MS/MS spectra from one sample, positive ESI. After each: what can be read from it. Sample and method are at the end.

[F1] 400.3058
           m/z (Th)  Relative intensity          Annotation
             88.113                3249
            121.065                2339            C8H9O+
            165.091                1586         C10H13O2+
            209.117                1784         C12H17O3+
            257.962                1193
            271.154                8656         C14H23O5+
            277.225                1141
            339.971                2127
            383.280                9999 C22H39O5+ (loss of NH3)
            400.307                6288 C22H42NO5+ (precursor)
What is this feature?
Composition C22H42NO5+; not identified further. Elutes at 77 s.

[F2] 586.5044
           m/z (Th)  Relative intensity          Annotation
             59.063                 686
             88.114                9999
            327.255                1967         C19H35O4+
            383.310                1529
            397.289                 778
            413.267                4138
            425.363                4256         C26H49O4+
            551.464                 524
            569.416                 532
            569.433                1597
Identity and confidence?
Formula only (level 4): ion C34H68NO6+; adduct uncertain. Elutes at 311 s.

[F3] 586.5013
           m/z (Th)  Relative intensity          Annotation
             59.062                1274
             88.113                6435           C5H14N+
            327.252                 809         C19H35O4+
            383.317                 967         C23H43O4+
            397.306                 469
            413.261                1578
            414.278                 479
            425.364                2329         C26H49O4+
            569.434                1628
            586.502                9999 C34H68NO6+ (precursor)
Which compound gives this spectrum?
Precursor ion composition C34H68NO6+; no structure assigned. Elutes at 401 s.

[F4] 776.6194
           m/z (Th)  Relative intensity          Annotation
            184.073                1811        C5H15NO4P+
            355.070                 358
            356.069                 185
            357.065                 327
            371.101                 377
            372.102                 180
            373.099                 334
            445.118                 270
            447.119                 280
            776.617                9999 C43H87NO8P+ (precursor)
What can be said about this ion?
Lipid: PC 35:0 (C43H86NO8P, [M+H]+). Elutes at 445 s.

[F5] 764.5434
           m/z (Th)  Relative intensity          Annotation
            102.128                1638           C6H16N+
            579.535                9999         C37H71O4+
Which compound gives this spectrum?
C40H79NO10P+; most likely C40H78NO10P as [M+H]+. No structure assigned. Elutes at 458 s.

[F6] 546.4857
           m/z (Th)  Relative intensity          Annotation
            147.044                1123           C9H7O2+
            165.054                2174           C9H9O3+
            221.117                1848         C13H17O3+
            259.169                3008         C17H23O2+
            355.284                1006
            356.287                2223
            357.292                3178
            385.323                2949
            473.396                1567
            529.460                9999 C35H61O3+ (loss of NH3)
Identity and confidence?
C35H64NO3+; most likely C35H60O3 as [M+NH4]+. No structure assigned. Elutes at 505 s.
Ranked candidates for C35H60O3 [M+NH4]+: CCCCCCCCCCCCCCCCCCOC(=O)C=Cc1cc(C(C)(C)C)c(O)c(C(C)(C)C)c1 (0.49); octadecyl 2-(3,5-ditert-butyl-4-hydroxyphenyl)prop-2-enoate, C=C(C(=O)OCCCCCCCCCCCCCCCCCC)c1cc(C(C)(C)C)c(O)c(C(C)(C)C)c1 (0.03); something else (0.48)

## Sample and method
Run details: run type: standard; material: lipid standards; method: positive mode
Project: Metabolomics Workbench ST000699 - GNPS - Human vitreous amino acid & lipid analysis
